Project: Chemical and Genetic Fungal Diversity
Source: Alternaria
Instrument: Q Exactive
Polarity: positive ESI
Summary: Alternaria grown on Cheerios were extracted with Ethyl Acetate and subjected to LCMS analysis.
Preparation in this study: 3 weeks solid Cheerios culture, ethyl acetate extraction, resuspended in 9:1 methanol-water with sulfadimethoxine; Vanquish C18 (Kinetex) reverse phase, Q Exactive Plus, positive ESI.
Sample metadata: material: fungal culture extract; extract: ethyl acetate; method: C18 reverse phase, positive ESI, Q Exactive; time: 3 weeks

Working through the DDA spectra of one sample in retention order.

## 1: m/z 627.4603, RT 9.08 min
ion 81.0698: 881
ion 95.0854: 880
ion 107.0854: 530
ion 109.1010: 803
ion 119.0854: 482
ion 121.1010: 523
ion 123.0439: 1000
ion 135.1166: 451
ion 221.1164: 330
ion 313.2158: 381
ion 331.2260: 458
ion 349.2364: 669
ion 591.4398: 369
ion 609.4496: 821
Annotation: Ion formula probably C39H63O6+. (p = 0.79).
Peak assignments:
m/z 609.4496 C39H61O5+ loss of H2O
m/z 591.4398 C39H59O4+ loss of 2 H2O
m/z 349.2364 C21H33O4+
m/z 331.2260 C21H31O3+
m/z 313.2158 C21H29O2+
m/z 221.1164 C13H17O3+
m/z 135.1166 C10H15+
m/z 123.0439 C7H7O2+
m/z 119.0854 C9H11+
m/z 109.1010 C8H13+
m/z 107.0854 C8H11+
m/z 95.0854 C7H11+
m/z 81.0698 C6H9+

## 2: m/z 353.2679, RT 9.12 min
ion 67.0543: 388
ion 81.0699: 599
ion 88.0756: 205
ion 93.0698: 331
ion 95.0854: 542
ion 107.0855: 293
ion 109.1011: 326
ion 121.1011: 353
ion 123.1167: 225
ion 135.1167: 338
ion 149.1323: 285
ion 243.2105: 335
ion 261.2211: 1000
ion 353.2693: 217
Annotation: Composition C21H37O4+; not identified further. Likely class: Fatty Acyls. (p = 1.00).
Peak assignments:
m/z 353.2693 C21H37O4+ precursor
m/z 261.2211 C18H29O+ loss of C3H8O3
m/z 243.2105 C18H27+
m/z 149.1323 C11H17+
m/z 135.1167 C10H15+
m/z 123.1167 C9H15+
m/z 109.1011 C8H13+
m/z 107.0855 C8H11+
m/z 95.0854 C7H11+
m/z 93.0698 C7H9+
m/z 81.0699 C6H9+
m/z 67.0543 C5H7+

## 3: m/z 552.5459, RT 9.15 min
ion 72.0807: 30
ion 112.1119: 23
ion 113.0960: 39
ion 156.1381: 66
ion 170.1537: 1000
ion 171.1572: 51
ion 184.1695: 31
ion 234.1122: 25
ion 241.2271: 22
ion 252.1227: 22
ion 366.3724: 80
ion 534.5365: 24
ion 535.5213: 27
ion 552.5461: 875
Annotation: C34H70N3O2+; most likely C34H69N3O2 as [M+H]+. No structure assigned. Likely class: Fatty Acyls. (p = 0.81).
Peak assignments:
m/z 552.5461 C34H70N3O2+ precursor
m/z 366.3724 C24H48NO+
m/z 170.1537 C10H20NO+
m/z 156.1381 C9H18NO+
Candidates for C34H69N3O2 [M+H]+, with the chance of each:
CCCCCCCCCCCCCCCCCCCC(=O)NCCCCNCCCNC(=O)CCCCCC (in silico): 0.12
other: 0.88

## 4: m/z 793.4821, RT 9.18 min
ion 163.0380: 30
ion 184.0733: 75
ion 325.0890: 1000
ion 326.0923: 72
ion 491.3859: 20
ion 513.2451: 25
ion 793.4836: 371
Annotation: Unassigned.

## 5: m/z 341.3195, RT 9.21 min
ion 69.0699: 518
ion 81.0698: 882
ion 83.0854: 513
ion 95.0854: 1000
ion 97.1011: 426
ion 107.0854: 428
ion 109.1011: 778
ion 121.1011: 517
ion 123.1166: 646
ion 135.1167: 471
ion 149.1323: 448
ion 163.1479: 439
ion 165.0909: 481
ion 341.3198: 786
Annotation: Composition C25H41+; not identified further. (p = 1.00).
Peak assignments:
m/z 341.3198 C25H41+ precursor
m/z 163.1479 C12H19+
m/z 149.1323 C11H17+
m/z 135.1167 C10H15+
m/z 123.1166 C9H15+
m/z 109.1011 C8H13+
m/z 107.0854 C8H11+
m/z 97.1011 C7H13+
m/z 95.0854 C7H11+
m/z 83.0854 C6H11+
m/z 81.0698 C6H9+
m/z 69.0699 C5H9+

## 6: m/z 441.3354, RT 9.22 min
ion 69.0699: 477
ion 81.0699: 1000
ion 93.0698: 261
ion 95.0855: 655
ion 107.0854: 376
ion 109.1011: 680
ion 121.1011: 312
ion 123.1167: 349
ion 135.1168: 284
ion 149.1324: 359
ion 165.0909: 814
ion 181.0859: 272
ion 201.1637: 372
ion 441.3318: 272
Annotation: C29H45O3+; most likely C29H44O3 as [M+H]+. No structure assigned. Likely class: Prenol lipids. (p = 0.80).
Peak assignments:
m/z 441.3318 C29H45O3+ precursor
m/z 201.1637 C15H21+
m/z 181.0859 C10H13O3+
m/z 165.0909 C10H13O2+
m/z 149.1324 C11H17+
m/z 135.1168 C10H15+
m/z 123.1167 C9H15+
m/z 109.1011 C8H13+
m/z 107.0854 C8H11+
m/z 95.0855 C7H11+
m/z 93.0698 C7H9+
m/z 81.0699 C6H9+
m/z 69.0699 C5H9+
Candidates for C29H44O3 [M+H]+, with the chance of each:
Vatiquinone, CC(C)=CCCC(C)=CCCC(C)=CCCC(C)(O)CCC1=C(C)C(=O)C(C)=C(C)C1=O: 0.41
13'-hydroxy-alpha-tocotrienol, CC(=CCCC(C)=CCCC(C)=CCCC1(C)CCc2c(C)c(O)c(C)c(C)c2O1)CO: 0.13
CC(C)=CCCC(C)=CCCC(C)=CCCC1(C)CCc2c(CO)c(O)c(C)c(C)c2O1: 0.06
other: 0.40

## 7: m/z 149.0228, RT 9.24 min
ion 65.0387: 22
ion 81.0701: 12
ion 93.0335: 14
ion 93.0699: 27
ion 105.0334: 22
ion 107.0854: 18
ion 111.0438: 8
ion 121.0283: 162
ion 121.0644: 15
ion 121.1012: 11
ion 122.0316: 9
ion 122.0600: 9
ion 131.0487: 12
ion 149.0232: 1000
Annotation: Composition C8H5O3+; not identified further. (p = 1.00).
Peak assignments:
m/z 149.0232 C8H5O3+ precursor
m/z 121.0283 C7H5O2+ loss of CO
m/z 105.0334 C7H5O+ loss of CO2
m/z 93.0335 C6H5O+ loss of C2O2
m/z 65.0387 C5H5+ loss of C3O3

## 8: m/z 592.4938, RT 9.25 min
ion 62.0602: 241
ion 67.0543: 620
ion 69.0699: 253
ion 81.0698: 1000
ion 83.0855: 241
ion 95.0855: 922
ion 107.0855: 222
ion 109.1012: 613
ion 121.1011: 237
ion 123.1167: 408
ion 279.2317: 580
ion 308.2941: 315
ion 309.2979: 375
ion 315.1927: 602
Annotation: Composition C36H66NO5+; not identified further. (p = 0.96).
Peak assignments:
m/z 308.2941 C20H38NO+
m/z 279.2317 C18H31O2+
m/z 123.1167 C9H15+
m/z 109.1012 C8H13+
m/z 107.0855 C8H11+
m/z 95.0855 C7H11+
m/z 83.0855 C6H11+
m/z 81.0698 C6H9+
m/z 69.0699 C5H9+
m/z 67.0543 C5H7+
